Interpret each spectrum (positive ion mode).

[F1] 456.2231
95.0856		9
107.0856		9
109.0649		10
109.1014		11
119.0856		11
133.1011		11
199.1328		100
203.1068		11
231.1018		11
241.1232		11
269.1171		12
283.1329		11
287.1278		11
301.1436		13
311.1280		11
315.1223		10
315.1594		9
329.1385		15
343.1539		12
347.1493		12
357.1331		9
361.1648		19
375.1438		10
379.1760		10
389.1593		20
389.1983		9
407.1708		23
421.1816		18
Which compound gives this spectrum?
Ion C22H34NO9+, likely [M+NH4]+ of C22H30O9; structure open. Estimated probability 0.98. Observed at 8.1 min.
Assigned peaks: 407.1708 C21H27O8+ loss of CH7NO; 389.1593 C21H25O7+ loss of CH9NO2; 379.1760 C20H27O7+ loss of C2H7NO2; 375.1438 C20H23O7+ loss of C2H11NO2; 361.1648 C20H25O6+ loss of C2H9NO3; 357.1331 C20H21O6+ loss of C2H13NO3; 347.1493 C19H23O6+; 343.1539 C20H23O5+; 329.1385 C19H21O5+; 315.1594 C19H23O4+; 311.1280 C19H19O4+; 241.1232 C16H17O2+; 231.1018 C14H15O3+; 203.1068 C13H15O2+; 199.1328 C11H19O3+; 133.1011 C10H13+; 119.0856 C9H11+; 109.1014 C8H13+; 109.0649 C7H9O+; 107.0856 C8H11+; 95.0856 C7H11+

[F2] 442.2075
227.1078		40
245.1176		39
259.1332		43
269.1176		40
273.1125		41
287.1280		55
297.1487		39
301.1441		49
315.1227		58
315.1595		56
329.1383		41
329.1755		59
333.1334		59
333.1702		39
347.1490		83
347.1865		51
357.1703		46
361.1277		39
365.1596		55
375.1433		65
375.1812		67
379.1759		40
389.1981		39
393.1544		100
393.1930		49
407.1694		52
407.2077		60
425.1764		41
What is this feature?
Ion C21H32NO9+, likely [M+NH4]+ of C21H28O9; structure open. Estimated probability 0.97. Observed at 8.1 min.
Assigned peaks: 407.1694 C21H27O8+ loss of H2O + NH3; 393.1544 C20H25O8+ loss of CH7NO; 379.1759 C20H27O7+ loss of CH5NO2; 375.1433 C20H23O7+ loss of CH9NO2; 365.1596 C19H25O7+ loss of C2H7NO2; 361.1277 C19H21O7+ loss of C2H11NO2; 347.1865 C20H27O5+ loss of CH5NO4; 347.1490 C19H23O6+ loss of C2H9NO3; 333.1702 C19H25O5+; 333.1334 C18H21O6+; 329.1755 C20H25O4+; 329.1383 C19H21O5+; 315.1595 C19H23O4+; 315.1227 C18H19O5+; 301.1441 C18H21O4+; 297.1487 C19H21O3+; 259.1332 C16H19O3+; 245.1176 C15H17O3+; 227.1078 C15H15O2+

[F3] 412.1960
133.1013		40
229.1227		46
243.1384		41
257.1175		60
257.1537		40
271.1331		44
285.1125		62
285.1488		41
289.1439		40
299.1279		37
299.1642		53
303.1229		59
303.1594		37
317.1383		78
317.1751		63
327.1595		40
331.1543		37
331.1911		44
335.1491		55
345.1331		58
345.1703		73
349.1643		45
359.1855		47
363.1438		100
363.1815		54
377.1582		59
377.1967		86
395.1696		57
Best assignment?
Ion C20H30NO8+, likely [M+NH4]+ of C20H26O8; structure open. Estimated probability 0.96. Observed at 8.1 min.
Assigned peaks: 395.1696 C20H27O8+ loss of NH3; 363.1438 C19H23O7+ loss of CH7NO; 349.1643 C19H25O6+ loss of CH5NO2; 345.1331 C19H21O6+ loss of CH9NO2; 335.1491 C18H23O6+ loss of C2H7NO2; 331.1543 C19H23O5+ loss of CH7NO3; 317.1751 C19H25O4+ loss of CH5NO4; 317.1383 C18H21O5+ loss of C2H9NO3; 303.1594 C18H23O4+; 303.1229 C17H19O5+; 299.1642 C19H23O3+; 299.1279 C18H19O4+; 289.1439 C17H21O4+; 285.1488 C18H21O3+; 285.1125 C17H17O4+; 271.1331 C17H19O3+; 257.1537 C17H21O2+; 243.1384 C16H19O2+; 229.1227 C15H17O2+; 133.1013 C10H13+

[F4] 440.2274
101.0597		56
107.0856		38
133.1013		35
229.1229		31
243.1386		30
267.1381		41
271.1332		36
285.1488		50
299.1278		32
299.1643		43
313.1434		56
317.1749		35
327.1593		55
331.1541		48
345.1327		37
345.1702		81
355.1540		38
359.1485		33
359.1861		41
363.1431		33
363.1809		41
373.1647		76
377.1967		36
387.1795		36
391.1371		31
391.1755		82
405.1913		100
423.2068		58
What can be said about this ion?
Ion C22H34NO8+, likely [M+NH4]+ of C22H30O8; structure open. Estimated probability 0.96. Observed at 8.1 min.
Assigned peaks: 405.1913 C22H29O7+ loss of H2O + NH3; 391.1755 C21H27O7+ loss of CH7NO; 387.1795 C22H27O6+ loss of 2 H2O + NH3; 377.1967 C21H29O6+ loss of CH5NO2; 373.1647 C21H25O6+ loss of CH9NO2; 363.1809 C20H27O6+ loss of C2H7NO2; 363.1431 C19H23O7+ loss of C3H11NO; 359.1861 C21H27O5+ loss of CH7NO3; 359.1485 C20H23O6+ loss of C2H11NO2; 355.1540 C21H23O5+ loss of CH11NO3; 345.1702 C20H25O5+ loss of C2H9NO3; 345.1327 C19H21O6+ loss of C3H13NO2; 331.1541 C19H23O5+; 327.1593 C20H23O4+; 317.1749 C19H25O4+; 313.1434 C19H21O4+; 299.1643 C19H23O3+; 243.1386 C16H19O2+; 229.1229 C15H17O2+; 133.1013 C10H13+; 107.0856 C8H11+; 101.0597 C5H9O2+

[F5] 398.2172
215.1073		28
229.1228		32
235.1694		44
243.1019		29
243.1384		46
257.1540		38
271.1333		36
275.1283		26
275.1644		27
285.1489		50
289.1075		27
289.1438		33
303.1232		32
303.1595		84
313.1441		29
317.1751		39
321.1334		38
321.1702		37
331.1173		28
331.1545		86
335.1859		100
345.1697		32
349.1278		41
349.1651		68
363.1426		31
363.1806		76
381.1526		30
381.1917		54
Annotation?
Ion C20H32NO7+, likely [M+NH4]+ of C20H28O7; structure open. Estimated probability 0.98. Observed at 8.1 min.
Assigned peaks: 381.1917 C20H29O7+ loss of NH3; 363.1806 C20H27O6+ loss of H2O + NH3; 349.1651 C19H25O6+ loss of CH7NO; 345.1697 C20H25O5+ loss of 2 H2O + NH3; 335.1859 C19H27O5+ loss of CH5NO2; 331.1545 C19H23O5+ loss of CH9NO2; 321.1702 C18H25O5+ loss of C2H7NO2; 321.1334 C17H21O6+ loss of C3H11NO; 317.1751 C19H25O4+ loss of CH7NO3; 313.1441 C19H21O4+ loss of CH11NO3; 303.1595 C18H23O4+ loss of C2H9NO3; 303.1232 C17H19O5+ loss of C3H13NO2; 289.1438 C17H21O4+; 285.1489 C18H21O3+; 275.1644 C17H23O3+; 271.1333 C17H19O3+; 257.1540 C17H21O2+; 235.1694 C15H23O2+; 215.1073 C14H15O2+

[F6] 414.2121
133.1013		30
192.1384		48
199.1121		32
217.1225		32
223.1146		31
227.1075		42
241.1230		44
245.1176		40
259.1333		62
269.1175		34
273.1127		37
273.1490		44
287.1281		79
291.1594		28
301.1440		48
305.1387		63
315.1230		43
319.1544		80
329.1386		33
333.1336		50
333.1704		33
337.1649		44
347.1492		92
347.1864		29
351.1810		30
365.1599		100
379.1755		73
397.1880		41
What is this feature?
Ion formula C20H32NO8+; adduct and structure open. Estimated probability 1.00. Observed at 8.1 min.
Assigned peaks: 379.1755 C20H27O7+ loss of H2O + NH3; 365.1599 C19H25O7+ loss of CH7NO; 351.1810 C19H27O6+ loss of CH5NO2; 347.1492 C19H23O6+ loss of CH9NO2; 337.1649 C18H25O6+ loss of C2H7NO2; 333.1704 C19H25O5+ loss of CH7NO3; 333.1336 C18H21O6+ loss of C2H11NO2; 329.1386 C19H21O5+ loss of CH11NO3; 319.1544 C18H23O5+ loss of C2H9NO3; 315.1230 C18H19O5+ loss of C2H13NO3; 305.1387 C17H21O5+; 301.1440 C18H21O4+; 291.1594 C17H23O4+; 287.1281 C17H19O4+; 273.1490 C17H21O3+; 269.1175 C17H17O3+; 227.1075 C15H15O2+; 217.1225 C14H17O2+; 199.1121 C14H15O+; 192.1384 C12H18NO+; 133.1013 C10H13+

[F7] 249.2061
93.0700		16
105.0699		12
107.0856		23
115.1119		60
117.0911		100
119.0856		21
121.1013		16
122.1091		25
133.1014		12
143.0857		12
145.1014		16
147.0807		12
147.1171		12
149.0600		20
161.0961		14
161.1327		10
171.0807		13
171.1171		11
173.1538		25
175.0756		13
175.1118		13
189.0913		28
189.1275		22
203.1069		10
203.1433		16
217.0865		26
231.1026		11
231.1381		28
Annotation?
Ion C13H29O4+, likely [M+H]+ of C13H28O4; structure open. Estimated probability 0.90. Observed at 8.1 min.
Assigned peaks: 173.1538 C10H21O2+ loss of C3H8O2; 161.1327 C12H17+ loss of CH12O4; 147.1171 C11H15+; 133.1014 C10H13+; 121.1013 C9H13+; 119.0856 C9H11+; 117.0911 C6H13O2+; 115.1119 C7H15O+; 107.0856 C8H11+; 105.0699 C8H9+; 93.0700 C7H9+

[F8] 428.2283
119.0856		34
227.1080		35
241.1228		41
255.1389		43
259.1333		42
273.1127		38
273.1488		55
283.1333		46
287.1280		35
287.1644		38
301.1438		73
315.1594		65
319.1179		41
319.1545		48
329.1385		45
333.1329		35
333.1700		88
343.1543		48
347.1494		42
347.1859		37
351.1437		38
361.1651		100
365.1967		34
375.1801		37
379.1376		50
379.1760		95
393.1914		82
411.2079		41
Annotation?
Ion C21H34NO8+, likely [M+NH4]+ of C21H30O8; structure open. Estimated probability 0.96. Observed at 8.2 min.
Assigned peaks: 393.1914 C21H29O7+ loss of H2O + NH3; 379.1760 C20H27O7+ loss of CH7NO; 375.1801 C21H27O6+ loss of 2 H2O + NH3; 365.1967 C20H29O6+ loss of CH5NO2; 361.1651 C20H25O6+ loss of CH9NO2; 351.1437 C18H23O7+ loss of C3H11NO; 347.1859 C20H27O5+ loss of CH7NO3; 347.1494 C19H23O6+ loss of C2H11NO2; 343.1543 C20H23O5+ loss of CH11NO3; 333.1700 C19H25O5+ loss of C2H9NO3; 333.1329 C18H21O6+ loss of C3H13NO2; 329.1385 C19H21O5+ loss of C2H13NO3; 319.1545 C18H23O5+; 315.1594 C19H23O4+; 301.1438 C18H21O4+; 287.1644 C18H23O3+; 283.1333 C18H19O3+; 119.0856 C9H11+

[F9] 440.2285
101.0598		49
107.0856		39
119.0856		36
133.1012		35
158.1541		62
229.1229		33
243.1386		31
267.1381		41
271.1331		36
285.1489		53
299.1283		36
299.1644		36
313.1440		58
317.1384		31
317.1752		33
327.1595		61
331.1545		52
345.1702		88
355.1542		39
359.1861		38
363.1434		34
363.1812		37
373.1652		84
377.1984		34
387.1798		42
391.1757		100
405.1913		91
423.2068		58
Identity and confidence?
Ion formula C22H34NO8+; adduct and structure open. Estimated probability 1.00. Observed at 8.2 min.
Assigned peaks: 405.1913 C22H29O7+ loss of H2O + NH3; 391.1757 C21H27O7+ loss of CH7NO; 387.1798 C22H27O6+ loss of 2 H2O + NH3; 373.1652 C21H25O6+ loss of CH9NO2; 363.1812 C20H27O6+ loss of C2H7NO2; 363.1434 C19H23O7+ loss of C3H11NO; 359.1861 C21H27O5+ loss of CH7NO3; 355.1542 C21H23O5+ loss of CH11NO3; 345.1702 C20H25O5+ loss of C2H9NO3; 331.1545 C19H23O5+; 327.1595 C20H23O4+; 317.1752 C19H25O4+; 313.1440 C19H21O4+; 299.1644 C19H23O3+; 243.1386 C16H19O2+; 229.1229 C15H17O2+; 158.1541 C9H20NO+; 133.1012 C10H13+; 119.0856 C9H11+; 107.0856 C8H11+; 101.0598 C5H9O2+

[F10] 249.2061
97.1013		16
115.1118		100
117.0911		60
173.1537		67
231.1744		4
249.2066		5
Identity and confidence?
Ion C13H29O4+, likely [M+H]+ of C13H28O4; structure open. Estimated probability 0.97. Observed at 8.2 min.
Assigned peaks: 249.2066 C13H29O4+ precursor; 173.1537 C10H21O2+ loss of C3H8O2; 117.0911 C6H13O2+; 115.1118 C7H15O+; 97.1013 C7H13+

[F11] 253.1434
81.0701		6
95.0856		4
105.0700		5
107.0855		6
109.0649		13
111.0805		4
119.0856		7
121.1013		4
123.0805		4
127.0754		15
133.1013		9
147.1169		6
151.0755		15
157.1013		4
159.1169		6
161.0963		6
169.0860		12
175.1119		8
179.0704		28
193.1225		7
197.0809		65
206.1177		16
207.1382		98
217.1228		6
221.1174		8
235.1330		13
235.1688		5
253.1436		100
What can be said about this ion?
Ion C14H21O4+, likely [M+H]+ of C14H20O4; structure open. Estimated probability 0.91. Observed at 8.2 min.
Assigned peaks: 253.1436 C14H21O4+ precursor; 235.1330 C14H19O3+ loss of H2O; 221.1174 C13H17O3+ loss of CH4O; 217.1228 C14H17O2+ loss of 2 H2O; 207.1382 C13H19O2+ loss of CH2O2; 197.0809 C10H13O4+ loss of C4H8; 193.1225 C12H17O2+ loss of C2H4O2; 179.0704 C10H11O3+ loss of C4H10O; 175.1119 C12H15O+ loss of C2H6O3; 169.0860 C9H13O3+ loss of C5H8O; 161.0963 C11H13O+ loss of C3H8O3; 159.1169 C12H15+ loss of C2H6O4; 157.1013 C12H13+ loss of C2H8O4; 151.0755 C9H11O2+; 147.1169 C11H15+; 133.1013 C10H13+; 127.0754 C7H11O2+; 123.0805 C8H11O+; 121.1013 C9H13+; 119.0856 C9H11+; 111.0805 C7H11O+; 109.0649 C7H9O+; 107.0855 C8H11+; 105.0700 C8H9+; 95.0856 C7H11+; 81.0701 C6H9+

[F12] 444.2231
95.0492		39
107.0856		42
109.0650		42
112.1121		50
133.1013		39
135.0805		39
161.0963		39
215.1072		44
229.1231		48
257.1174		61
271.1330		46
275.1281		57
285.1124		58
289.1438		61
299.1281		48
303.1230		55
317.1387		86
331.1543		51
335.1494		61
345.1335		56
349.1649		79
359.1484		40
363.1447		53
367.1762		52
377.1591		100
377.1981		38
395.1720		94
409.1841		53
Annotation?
Ion formula C21H34NO9+; adduct and structure open. Estimated probability 0.99. Observed at 8.3 min.
Assigned peaks: 377.1591 C20H25O7+ loss of CH9NO2; 367.1762 C19H27O7+ loss of C2H7NO2; 363.1447 C19H23O7+ loss of C2H11NO2; 359.1484 C20H23O6+ loss of CH11NO3; 349.1649 C19H25O6+ loss of C2H9NO3; 345.1335 C19H21O6+ loss of C2H13NO3; 335.1494 C18H23O6+; 331.1543 C19H23O5+; 317.1387 C18H21O5+; 299.1281 C18H19O4+; 229.1231 C15H17O2+; 215.1072 C14H15O2+; 161.0963 C11H13O+; 135.0805 C9H11O+; 133.1013 C10H13+; 109.0650 C7H9O+; 107.0856 C8H11+; 95.0492 C6H7O+

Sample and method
Source given for the study: environmental samples
MS platform: Q Exactive
Study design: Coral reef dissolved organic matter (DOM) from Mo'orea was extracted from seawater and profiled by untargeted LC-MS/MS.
Setting: coral reef, Mo'orea
Method: Q Exactive LC-MS/MS, PPL extract
Material: seawater DOM (PPL extract)
Dataset: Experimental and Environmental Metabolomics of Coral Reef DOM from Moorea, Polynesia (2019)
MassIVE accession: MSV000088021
